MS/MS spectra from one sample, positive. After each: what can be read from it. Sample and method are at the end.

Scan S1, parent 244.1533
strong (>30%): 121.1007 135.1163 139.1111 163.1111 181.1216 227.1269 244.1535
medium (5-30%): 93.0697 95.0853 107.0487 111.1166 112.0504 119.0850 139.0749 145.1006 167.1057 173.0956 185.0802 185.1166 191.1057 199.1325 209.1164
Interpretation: Composition C12H22NO4+; not identified further. Elutes at 185 s.
Peak formulas, by exact mass: 244.1535 C12H22NO4+ (precursor); 227.1269 C12H19O4+ (loss of NH3); 209.1164 C12H17O3+ (loss of H2O + NH3); 199.1325 C11H19O3+ (loss of CH3NO); 191.1057 C12H15O2+ (loss of 2 H2O + NH3); 185.1166 C10H17O3+ (loss of C2H5NO); 185.0802 C9H13O4+ (loss of C3H9N); 181.1216 C11H17O2+ (loss of CH5NO2); 173.0956 C12H13O+ (loss of H9NO3); 167.1057 C10H15O2+ (loss of C2H7NO2); 163.1111 C11H15O+ (loss of CH7NO3); 145.1006 C11H13+ (loss of CH9NO4); 139.1111 C9H15O+; 139.0749 C8H11O2+; 135.1163 C10H15+; 121.1007 C9H13+; 119.0850 C9H11+; 111.1166 C8H15+; 107.0487 C7H7O+; 95.0853 C7H11+; 93.0697 C7H9+

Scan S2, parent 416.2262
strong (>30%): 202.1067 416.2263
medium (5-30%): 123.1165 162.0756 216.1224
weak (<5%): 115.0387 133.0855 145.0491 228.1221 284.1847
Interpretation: Ion C20H34NO8+, likely [M+H]+ of C20H33NO8; structure open. Elutes at 235 s.
Candidates for C20H33NO8 [M+H]+, with the chance of each: COC(=O)CCC(=O)OC1CC(C)(C)N(CCOC(=O)CCC(=O)O)C(C)(C)C1 (in silico) (21%); none of these (79%)
Peak formulas, by exact mass: 416.2263 C20H34NO8+ (precursor); 216.1224 C10H18NO4+; 202.1067 C9H16NO4+; 162.0756 C6H12NO4+; 123.1165 C9H15+

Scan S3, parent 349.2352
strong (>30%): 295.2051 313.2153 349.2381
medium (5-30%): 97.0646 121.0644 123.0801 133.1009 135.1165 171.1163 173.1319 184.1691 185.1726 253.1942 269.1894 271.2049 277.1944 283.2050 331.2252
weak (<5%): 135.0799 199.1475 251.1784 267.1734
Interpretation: Ion C21H33O4+, likely [M+H]+ of C21H32O4; structure open. Likely class: Steroids and steroid derivatives. Elutes at 308 s.
Candidates for C21H32O4 [M+H]+, with the chance of each: 20beta-dihydrocorticosterone, CC12CCC(=O)C=C1CCC1C2C(O)CC2(C)C(C(O)CO)CCC12 (52%); CC12CCC3C(CCC4=CC(=O)CC(O)C43C)C1CCC2C(O)CO (5%); none of these (43%)
Peak formulas, by exact mass: 349.2381 C21H33O4+ (precursor); 331.2252 C21H31O3+ (loss of H2O); 313.2153 C21H29O2+ (loss of 2 H2O); 295.2051 C21H27O+ (loss of 3 H2O); 283.2050 C20H27O+ (loss of CH6O3); 277.1944 C21H25+ (loss of H8O4); 271.2049 C19H27O+ (loss of C2H6O3); 269.1894 C19H25O+ (loss of C2H8O3); 267.1734 C19H23O+ (loss of C2H10O3); 253.1942 C19H25+ (loss of C2H8O4); 251.1784 C19H23+ (loss of C2H10O4); 199.1475 C15H19+; 173.1319 C13H17+; 171.1163 C13H15+; 135.1165 C10H15+; 135.0799 C9H11O+; 133.1009 C10H13+; 123.0801 C8H11O+; 121.0644 C8H9O+; 97.0646 C6H9O+

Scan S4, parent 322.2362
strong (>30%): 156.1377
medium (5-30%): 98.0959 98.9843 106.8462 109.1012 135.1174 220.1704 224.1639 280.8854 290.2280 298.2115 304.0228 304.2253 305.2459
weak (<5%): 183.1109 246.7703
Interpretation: Composition C19H32NO3+; not identified further. Elutes at 603 s.
Peak formulas, by exact mass: 304.2253 C19H30NO2+ (loss of H2O); 224.1639 C13H22NO2+ (loss of C6H10O); 156.1377 C9H18NO+; 135.1174 C10H15+; 109.1012 C8H13+; 98.0959 C6H12N+

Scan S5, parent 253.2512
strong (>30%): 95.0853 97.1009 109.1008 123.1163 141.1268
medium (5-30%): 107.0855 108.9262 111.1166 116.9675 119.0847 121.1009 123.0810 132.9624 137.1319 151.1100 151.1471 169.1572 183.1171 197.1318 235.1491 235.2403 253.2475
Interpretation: Composition C17H33O+; not identified further. Elutes at 894 s.
Peak formulas, by exact mass: 151.1471 C11H19+; 141.1268 C9H17O+; 137.1319 C10H17+; 123.1163 C9H15+; 121.1009 C9H13+; 111.1166 C8H15+; 109.1008 C8H13+; 107.0855 C8H11+; 97.1009 C7H13+; 95.0853 C7H11+

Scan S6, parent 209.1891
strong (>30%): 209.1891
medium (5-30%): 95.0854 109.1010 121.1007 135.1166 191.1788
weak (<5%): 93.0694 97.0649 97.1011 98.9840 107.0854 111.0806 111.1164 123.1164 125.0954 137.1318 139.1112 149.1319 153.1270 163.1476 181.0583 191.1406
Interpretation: Composition C14H25O+; not identified further. Elutes at 956 s.
Peak formulas, by exact mass: 209.1891 C14H25O+ (precursor); 191.1788 C14H23+ (loss of H2O); 163.1476 C12H19+ (loss of C2H6O); 153.1270 C10H17O+ (loss of C4H8); 149.1319 C11H17+ (loss of C3H8O); 139.1112 C9H15O+ (loss of C5H10); 137.1318 C10H17+ (loss of C4H8O); 135.1166 C10H15+ (loss of C4H10O); 125.0954 C8H13O+ (loss of C6H12); 123.1164 C9H15+ (loss of C5H10O); 121.1007 C9H13+ (loss of C5H12O); 111.1164 C8H15+ (loss of C6H10O); 111.0806 C7H11O+ (loss of C7H14); 109.1010 C8H13+; 107.0854 C8H11+; 97.1011 C7H13+; 97.0649 C6H9O+; 95.0854 C7H11+; 93.0694 C7H9+

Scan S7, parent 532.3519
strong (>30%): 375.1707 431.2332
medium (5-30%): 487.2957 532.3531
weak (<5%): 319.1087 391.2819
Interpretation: Formula C31H50NO4P ([M+H]+), rings plus double bonds: 8. No structure assigned. Elutes at 1074 s.
Peak formulas, by exact mass: 532.3531 C31H51NO4P+ (precursor); 487.2957 C29H44O4P+ (loss of C2H7N); 431.2332 C25H36O4P+; 375.1707 C21H28O4P+

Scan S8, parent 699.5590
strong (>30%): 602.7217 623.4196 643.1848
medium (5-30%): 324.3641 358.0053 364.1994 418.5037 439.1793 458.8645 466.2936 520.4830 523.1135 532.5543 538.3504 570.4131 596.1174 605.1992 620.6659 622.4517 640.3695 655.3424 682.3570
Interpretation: Unknown. Elutes at 1139 s.

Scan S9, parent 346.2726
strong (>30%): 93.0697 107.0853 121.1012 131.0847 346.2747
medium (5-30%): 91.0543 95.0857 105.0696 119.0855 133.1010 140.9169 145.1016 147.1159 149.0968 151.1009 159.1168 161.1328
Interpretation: Composition C22H36NO2+; not identified further. Elutes at 1202 s.
Peak formulas, by exact mass: 346.2747 C22H36NO2+ (precursor); 161.1328 C12H17+; 159.1168 C12H15+; 147.1159 C11H15+; 145.1016 C11H13+; 133.1010 C10H13+; 131.0847 C10H11+; 121.1012 C9H13+; 119.0855 C9H11+; 107.0853 C8H11+; 105.0696 C8H9+; 95.0857 C7H11+; 93.0697 C7H9+; 91.0543 C7H7+

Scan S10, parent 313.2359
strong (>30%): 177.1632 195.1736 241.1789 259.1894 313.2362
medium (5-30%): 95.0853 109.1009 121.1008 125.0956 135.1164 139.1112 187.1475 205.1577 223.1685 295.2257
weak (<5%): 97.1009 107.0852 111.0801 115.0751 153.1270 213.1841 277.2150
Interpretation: Tentative composition C18H33O4+. Elutes at 1208 s.
Candidates for C18H32O4 [M+H]+, with the chance of each: 1,6-dioxacycloicosane-7,20-dione, O=C1CCCCCCCCCCCCC(=O)OCCCCO1 (38%); none of these (62%)
Peak formulas, by exact mass: 313.2362 C18H33O4+ (precursor); 295.2257 C18H31O3+ (loss of H2O); 277.2150 C18H29O2+ (loss of 2 H2O); 259.1894 C14H27O4+ (loss of C4H6); 241.1789 C14H25O3+ (loss of C4H8O); 223.1685 C14H23O2+ (loss of C4H10O2); 213.1841 C13H25O2+; 195.1736 C13H23O+; 177.1632 C13H21+; 139.1112 C9H15O+; 135.1164 C10H15+; 125.0956 C8H13O+; 121.1008 C9H13+; 109.1009 C8H13+; 107.0852 C8H11+; 97.1009 C7H13+; 95.0853 C7H11+

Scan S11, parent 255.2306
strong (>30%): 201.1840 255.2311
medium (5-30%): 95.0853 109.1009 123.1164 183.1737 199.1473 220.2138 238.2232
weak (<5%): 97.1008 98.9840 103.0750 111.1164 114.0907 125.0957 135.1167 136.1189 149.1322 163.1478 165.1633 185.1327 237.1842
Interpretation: Composition C16H31O2+; not identified further. Elutes at 1223 s.
Peak formulas, by exact mass: 255.2311 C16H31O2+ (precursor); 201.1840 C12H25O2+ (loss of C4H6); 183.1737 C12H23O+ (loss of C4H8O); 135.1167 C10H15+; 123.1164 C9H15+; 109.1009 C8H13+; 103.0750 C5H11O2+; 97.1008 C7H13+; 95.0853 C7H11+

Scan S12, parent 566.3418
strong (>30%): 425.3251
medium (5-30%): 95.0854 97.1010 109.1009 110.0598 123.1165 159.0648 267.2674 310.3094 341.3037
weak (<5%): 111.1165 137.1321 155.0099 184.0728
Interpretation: Composition C27H53NO9P+; not identified further. Elutes at 1381 s.
Peak formulas, by exact mass: 425.3251 C25H45O5+; 341.3037 C21H41O3+; 310.3094 C20H40NO+; 267.2674 C18H35O+; 184.0728 C5H15NO4P+; 159.0648 C7H11O4+; 123.1165 C9H15+; 111.1165 C8H15+; 110.0598 C6H8NO+; 109.1009 C8H13+; 97.1010 C7H13+; 95.0854 C7H11+

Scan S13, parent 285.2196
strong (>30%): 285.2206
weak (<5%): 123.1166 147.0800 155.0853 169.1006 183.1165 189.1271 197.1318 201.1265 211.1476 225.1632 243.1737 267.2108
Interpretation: Composition C20H29O+; not identified further. Likely class: Prenol lipids. Elutes at 1392 s.
Peak formulas, by exact mass: 285.2206 C20H29O+ (precursor); 267.2108 C20H27+ (loss of H2O); 243.1737 C17H23O+ (loss of C3H6); 225.1632 C17H21+ (loss of C3H8O); 211.1476 C16H19+ (loss of C4H10O); 201.1265 C14H17O+ (loss of C6H12); 197.1318 C15H17+ (loss of C5H12O); 189.1271 C13H17O+ (loss of C7H12); 183.1165 C14H15+; 169.1006 C13H13+; 155.0853 C12H11+; 147.0800 C10H11O+; 123.1166 C9H15+

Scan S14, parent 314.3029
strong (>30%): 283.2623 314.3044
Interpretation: Composition C19H40NO2+; not identified further. Elutes at 1394 s.
Peak formulas, by exact mass: 314.3044 C19H40NO2+ (precursor); 283.2623 C18H35O2+ (loss of CH5N)

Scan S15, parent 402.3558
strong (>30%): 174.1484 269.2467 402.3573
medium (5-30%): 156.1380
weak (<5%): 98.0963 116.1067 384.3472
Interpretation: Ion C23H48NO4+, likely [M+H]+ of C23H47NO4; structure open. Elutes at 1562 s.
Peak formulas, by exact mass: 402.3573 C23H48NO4+ (precursor); 384.3472 C23H46NO3+ (loss of H2O); 269.2467 C17H33O2+; 174.1484 C9H20NO2+; 156.1380 C9H18NO+

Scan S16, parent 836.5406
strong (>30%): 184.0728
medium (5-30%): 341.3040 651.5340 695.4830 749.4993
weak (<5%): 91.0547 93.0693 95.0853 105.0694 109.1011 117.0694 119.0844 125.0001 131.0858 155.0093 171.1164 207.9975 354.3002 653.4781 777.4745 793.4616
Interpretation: [M+H]+ of PS 40:6, C46H78NO10P. Elutes at 1681 s.
Peak formulas, by exact mass: 695.4830 C36H72O10P+; 653.4781 C41H65O6+; 651.5340 C43H71O4+; 341.3040 C21H41O3+; 184.0728 C5H15NO4P+; 95.0853 C7H11+

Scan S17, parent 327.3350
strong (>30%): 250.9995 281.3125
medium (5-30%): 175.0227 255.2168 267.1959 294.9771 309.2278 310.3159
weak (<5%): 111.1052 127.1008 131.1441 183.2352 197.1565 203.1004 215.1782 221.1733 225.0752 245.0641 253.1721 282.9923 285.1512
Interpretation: No annotation. Elutes at 1734 s.

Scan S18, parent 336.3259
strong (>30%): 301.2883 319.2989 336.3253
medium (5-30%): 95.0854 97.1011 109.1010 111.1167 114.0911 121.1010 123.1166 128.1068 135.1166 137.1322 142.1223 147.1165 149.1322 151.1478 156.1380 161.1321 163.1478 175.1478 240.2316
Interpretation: Composition C22H42NO+; not identified further. Elutes at 1846 s.
Peak formulas, by exact mass: 336.3253 C22H42NO+ (precursor); 319.2989 C22H39O+ (loss of NH3); 301.2883 C22H37+ (loss of H2O + NH3); 240.2316 C15H30NO+ (loss of C7H12); 175.1478 C13H19+; 163.1478 C12H19+; 161.1321 C12H17+; 156.1380 C9H18NO+; 151.1478 C11H19+; 149.1322 C11H17+; 147.1165 C11H15+; 142.1223 C8H16NO+; 137.1322 C10H17+; 135.1166 C10H15+; 128.1068 C7H14NO+; 123.1166 C9H15+; 121.1010 C9H13+; 114.0911 C6H12NO+; 111.1167 C8H15+; 109.1010 C8H13+; 97.1011 C7H13+; 95.0854 C7H11+

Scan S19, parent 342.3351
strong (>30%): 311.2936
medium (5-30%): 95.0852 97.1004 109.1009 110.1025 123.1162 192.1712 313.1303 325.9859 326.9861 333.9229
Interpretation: Composition C21H44NO2+; not identified further. Elutes at 1891 s.
Peak formulas, by exact mass: 311.2936 C20H39O2+ (loss of CH5N); 123.1162 C9H15+; 109.1009 C8H13+; 97.1004 C7H13+; 95.0852 C7H11+

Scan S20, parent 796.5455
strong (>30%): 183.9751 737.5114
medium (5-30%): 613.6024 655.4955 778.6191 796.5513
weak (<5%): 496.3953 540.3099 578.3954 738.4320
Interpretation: Unknown. Elutes at 2085 s.

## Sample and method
Species: Mus musculus
MS platform: LTQ Orbitrap Velos
Method: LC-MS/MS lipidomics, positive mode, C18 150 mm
Extract: MPLEx chloroform/methanol, lipid phase
Treatment: wild-type West Nile virus
Material: brain cortex
Strain: C57BL/6J
Time: 6 days
Data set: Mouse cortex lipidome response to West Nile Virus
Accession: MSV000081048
